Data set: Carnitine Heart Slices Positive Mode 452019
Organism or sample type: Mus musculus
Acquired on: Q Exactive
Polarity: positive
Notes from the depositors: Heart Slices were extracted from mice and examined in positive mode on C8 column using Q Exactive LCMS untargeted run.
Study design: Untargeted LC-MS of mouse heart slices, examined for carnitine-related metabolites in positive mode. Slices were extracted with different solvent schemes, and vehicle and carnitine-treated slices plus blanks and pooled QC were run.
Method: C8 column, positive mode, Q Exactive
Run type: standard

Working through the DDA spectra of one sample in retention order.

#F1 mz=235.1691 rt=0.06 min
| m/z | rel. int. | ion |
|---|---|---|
| 55.0549 | 82 | C4H7+ |
| 57.0706 | 538 | C4H9+ |
| 67.0549 | 149 | C5H7+ |
| 69.0704 | 71 | C5H9+ |
| 81.0704 | 238 | C6H9+ |
| 82.0217 | 35 |  |
| 83.0857 | 72 | C6H11+ |
| 88.0221 | 45 |  |
| 91.0545 | 85 | C7H7+ |
| 93.0701 | 74 | C7H9+ |
| 95.0859 | 320 | C7H11+ |
| 97.0650 | 37 | C6H9O+ |
| 97.1013 | 48 | C7H13+ |
| 107.0855 | 66 | C8H11+ |
| 109.1012 | 158 | C8H13+ |
| 119.0862 | 73 | C9H11+ |
| 121.1014 | 60 | C9H13+ |
| 123.1170 | 45 | C9H15+ |
| 149.1326 | 41 | C11H17+ loss of C4H6O2 |
| 178.0771 | 33 |  |
| 179.1065 | 243 | C11H15O2+ loss of C4H8 |
| 193.1018 | 44 |  |
| 202.0775 | 75 |  |
| 217.1008 | 227 |  |
| 219.1391 | 58 |  |
| 235.1691 | 999 | precursor |
Annotation: Likely formula C15H22O2 ([M+H]+, ion C15H23O2+). Estimated probability 0.91.
Possible structures for C15H22O2 [M+H]+ (probability): 3,5-Ditert-butyl-4-hydroxybenzaldehyde, CC(C)(C)c1cc(C=O)cc(C(C)(C)C)c1O 10%; 3,5-Di-tert-butylsalicylaldehyde, CC(C)(C)c1cc(C=O)c(O)c(C(C)(C)C)c1 10%; 3,5-Di-tert-butylbenzoic acid, CC(C)(C)c1cc(C(=O)O)cc(C(C)(C)C)c1 4%; other 76%

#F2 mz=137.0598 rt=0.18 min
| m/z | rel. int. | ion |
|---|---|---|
| 53.0394 | 42 | C4H5+ loss of C4H4O2 |
| 55.0187 | 46 | C3H3O+ loss of C5H6O |
| 55.0550 | 108 | C4H7+ loss of C4H2O2 |
| 65.0392 | 94 | C5H5+ loss of C3H4O2 |
| 67.0549 | 338 | C5H7+ loss of C3H2O2 |
| 68.0502 | 50 |  |
| 69.0341 | 92 | C4H5O+ loss of C4H4O |
| 69.0705 | 112 |  |
| 79.0548 | 346 | C6H7+ loss of C2H2O2 |
| 80.0501 | 55 |  |
| 81.0340 | 58 | C5H5O+ loss of C3H4O |
| 81.0705 | 419 | C6H9+ loss of C2O2 |
| 82.0657 | 99 |  |
| 83.0497 | 121 | C5H7O+ loss of C3H2O |
| 91.0546 | 999 | C7H7+ loss of CH2O2 |
| 92.0579 | 58 |  |
| 93.0702 | 327 | C7H9+ loss of CO2 |
| 94.0414 | 57 |  |
| 94.0657 | 95 |  |
| 95.0495 | 208 | C6H7O+ loss of C2H2O |
| 95.0859 | 391 |  |
| 96.0447 | 134 |  |
| 97.0652 | 135 |  |
| 107.0496 | 59 | C7H7O+ loss of CH2O |
| 107.0856 | 95 |  |
| 108.0448 | 122 |  |
| 109.0110 | 43 |  |
| 109.0652 | 256 | C7H9O+ loss of CO |
| 110.0601 | 139 |  |
| 110.0714 | 55 |  |
| 111.0441 | 93 | C6H7O2+ loss of C2H2 |
| 119.0492 | 42 | C8H7O+ loss of H2O |
| 121.0288 | 197 | C7H5O2+ loss of CH4 |
| 121.0403 | 40 |  |
| 135.0441 | 119 |  |
| 137.0595 | 215 | precursor |
Annotation: Composition C8H9O2+; not identified further. Estimated probability 1.00.

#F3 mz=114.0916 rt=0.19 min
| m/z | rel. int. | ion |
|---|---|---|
| 55.0186 | 33 | C3H3O+ loss of C3H9N |
| 55.0550 | 52 | C4H7+ loss of C2H5NO |
| 56.0502 | 14 | C3H6N+ loss of C3H6O |
| 57.0342 | 19 | C3H5O+ loss of C3H7N |
| 58.0295 | 18 | C2H4NO+ loss of C4H8 |
| 58.0659 | 12 |  |
| 59.0499 | 12 |  |
| 67.0549 | 65 | C5H7+ loss of CH5NO |
| 68.0501 | 53 | C4H6N+ loss of C2H6O |
| 69.0341 | 320 | C4H5O+ loss of C2H7N |
| 69.0705 | 246 | C5H9+ loss of CH3NO |
| 70.0293 | 13 | C3H4NO+ loss of C3H8 |
| 70.0374 | 17 |  |
| 70.0657 | 61 | C4H8N+ loss of C2H4O |
| 70.0739 | 13 |  |
| 71.0498 | 34 | C4H7O+ loss of C2H5N |
| 71.0862 | 7 |  |
| 72.0450 | 22 | C3H6NO+ loss of C3H6 |
| 72.0815 | 25 | C4H10N+ loss of C2H2O |
| 73.0476 | 7 |  |
| 73.0655 | 25 | C4H9O+ loss of C2H3N |
| 75.0017 | 35 |  |
| 79.0548 | 136 | C6H7+ loss of H2O + NH3 |
| 84.0449 | 13 |  |
| 85.0765 | 6 |  |
| 86.0605 | 121 | C4H8NO+ loss of C2H4 |
| 86.0969 | 13 |  |
| 87.0445 | 12 |  |
| 95.0495 | 18 |  |
| 95.0859 | 26 |  |
| 96.0811 | 83 | C6H10N+ loss of H2O |
| 97.0289 | 14 |  |
| 97.0651 | 79 | C6H9O+ loss of NH3 |
| 98.0603 | 7 |  |
| 112.0396 | 15 |  |
| 114.0916 | 999 | precursor |
Annotation: Composition C6H12NO+; not identified further. Estimated probability 1.00.
Possible structures for C6H11NO [M+H]+ (probability): Caprolactam, OC1=NCCCCC1 48%; other 52%

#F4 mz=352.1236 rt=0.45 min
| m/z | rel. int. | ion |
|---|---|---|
| 55.0186 | 45 |  |
| 55.0550 | 61 |  |
| 60.0451 | 290 | C2H6NO+ |
| 67.0548 | 60 | C5H7+ |
| 69.0341 | 79 |  |
| 84.0447 | 75 | C4H6NO+ |
| 84.9603 | 76 |  |
| 95.0492 | 71 | C6H7O+ |
| 96.0446 | 65 | C5H6NO+ |
| 98.0602 | 51 | C5H8NO+ |
| 103.0393 | 55 | C4H7O3+ |
| 110.0602 | 57 | C6H8NO+ |
| 112.0393 | 145 | C5H6NO2+ |
| 121.0286 | 676 | C7H5O2+ |
| 122.0606 | 50 | C7H8NO+ |
| 123.0442 | 75 | C7H7O2+ |
| 125.0227 | 47 | C6H5O3+ |
| 136.0395 | 78 | C7H6NO2+ |
| 150.0547 | 58 | C8H8NO2+ |
| 151.0391 | 260 | C8H7O3+ |
| 154.0486 | 67 |  |
| 167.0337 | 228 | C8H7O4+ |
| 172.0609 | 65 | C7H10NO4+ |
| 178.0494 | 145 | C9H8NO3+ |
| 179.0341 | 279 | C9H7O4+ |
| 196.0601 | 180 |  |
| 197.0448 | 329 |  |
| 214.0709 | 194 | C9H12NO5+ |
| 232.0816 | 167 | C9H14NO6+ |
| 238.0709 | 62 | C11H12NO5+ |
| 256.0811 | 54 | C11H14NO6+ loss of C2H8O4 |
| 274.0917 | 999 | C11H16NO7+ loss of C2H6O3 |
| 275.0946 | 67 |  |
| 292.0993 | 46 |  |
| 316.1024 | 214 | C13H18NO8+ loss of 2 H2O |
| 334.1113 | 293 |  |
Annotation: Level 3: related to the [M+H]+ ion of Aceneuramic acid, CC(=O)NC(C(O)CC(=O)C(=O)O)C(O)C(O)C(O)CO, with +C2H2O (+42.0106 Da). (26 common, 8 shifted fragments) So [M+H]+ of C13H21NO10. The link is tentative.

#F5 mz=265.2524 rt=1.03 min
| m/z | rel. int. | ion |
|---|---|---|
| 55.0550 | 530 | C4H7+ |
| 55.9352 | 123 |  |
| 56.9655 | 330 |  |
| 57.0706 | 574 | C4H9+ |
| 67.0549 | 560 | C5H7+ |
| 69.0705 | 726 | C5H9+ |
| 71.0496 | 100 | C4H7O+ |
| 71.0861 | 102 | C5H11+ |
| 79.0547 | 274 | C6H7+ |
| 81.0703 | 709 | C6H9+ |
| 83.0860 | 432 | C6H11+ |
| 84.9601 | 704 |  |
| 91.0546 | 230 | C7H7+ |
| 93.0702 | 379 | C7H9+ |
| 95.0859 | 820 | C7H11+ |
| 97.0651 | 107 | C6H9O+ |
| 97.1013 | 290 | C7H13+ |
| 107.0856 | 330 | C8H11+ |
| 109.1018 | 389 | C8H13+ |
| 121.1014 | 389 | C9H13+ |
| 123.1170 | 124 | C9H15+ |
| 135.1169 | 273 | C10H15+ |
| 147.1172 | 99 |  |
| 156.8897 | 107 |  |
| 174.9005 | 261 |  |
| 186.9015 | 111 |  |
| 192.9098 | 153 |  |
| 202.8951 | 216 |  |
| 214.8950 | 343 |  |
| 215.8947 | 202 |  |
| 220.9055 | 298 |  |
| 237.9075 | 274 |  |
| 242.8904 | 302 |  |
| 243.8894 | 228 |  |
| 247.2419 | 332 | C18H31+ loss of H2O |
| 265.2521 | 999 | precursor |
Annotation: Composition C18H33O+; not identified further. Estimated probability 1.00.
